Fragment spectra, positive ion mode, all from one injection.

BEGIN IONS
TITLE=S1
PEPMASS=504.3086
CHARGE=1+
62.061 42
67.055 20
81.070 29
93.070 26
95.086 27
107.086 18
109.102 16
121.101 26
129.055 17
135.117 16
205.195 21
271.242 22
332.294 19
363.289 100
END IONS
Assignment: [M+H]+ of LPE 20:3, C25H46NO7P (rule-based lipid annotation). Eluted at 27.5 min.

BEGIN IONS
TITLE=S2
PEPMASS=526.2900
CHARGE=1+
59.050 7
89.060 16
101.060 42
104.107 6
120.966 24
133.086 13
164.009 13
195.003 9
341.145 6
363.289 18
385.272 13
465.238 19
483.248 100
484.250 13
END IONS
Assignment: [M+Na]+ of LPE 20:3, C25H46NO7P. (p = 0.94). Eluted at 27.5 min.

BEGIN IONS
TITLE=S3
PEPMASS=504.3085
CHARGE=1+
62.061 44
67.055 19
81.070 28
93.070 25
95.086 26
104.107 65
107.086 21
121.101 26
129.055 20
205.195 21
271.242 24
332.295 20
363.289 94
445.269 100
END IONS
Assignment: lysophosphatidylethanolamine; LPE 20:3; C25H46NO7P; [M+H]+. Eluted at 27.6 min.

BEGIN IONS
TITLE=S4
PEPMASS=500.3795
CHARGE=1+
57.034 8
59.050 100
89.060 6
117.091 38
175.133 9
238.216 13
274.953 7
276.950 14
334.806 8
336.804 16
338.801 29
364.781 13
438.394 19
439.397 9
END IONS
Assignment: PPG (8), CC(O)COC(C)COC(C)COC(C)COC(C)COC(C)COC(C)COC(C)CO or a close isomer (C24H50O9, [M+NH4]+). Class: Organooxygen compounds. (p = 0.95). Eluted at 27.6 min.
Chance of each structure for C24H50O9 [M+NH4]+: PPG (8), CC(O)COC(C)COC(C)COC(C)COC(C)COC(C)COC(C)COC(C)CO: 0.35 | CC(O)COC(C)COC(C)COC(C)COCC(C)OCC(C)OCC(C)OCC(C)O: 0.10 | not listed: 0.55

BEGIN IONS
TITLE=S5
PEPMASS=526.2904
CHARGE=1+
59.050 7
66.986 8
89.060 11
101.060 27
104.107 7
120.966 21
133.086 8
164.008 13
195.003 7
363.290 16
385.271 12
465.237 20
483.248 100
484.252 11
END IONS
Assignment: Fragment formulas: 483.248 C23H41NaO7P+, 101.060 C5H9O2+. [M+Na]+ of LPE 20:3, C25H46NO7P. (p = 0.94). Eluted at 27.6 min.

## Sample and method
Source: Bathymodiolus gladius
Mass spectrometer: Q Exactive
Preparation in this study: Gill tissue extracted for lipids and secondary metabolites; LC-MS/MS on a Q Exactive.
Sample metadata: material: gill tissue
Title: Bathymodiolus comp
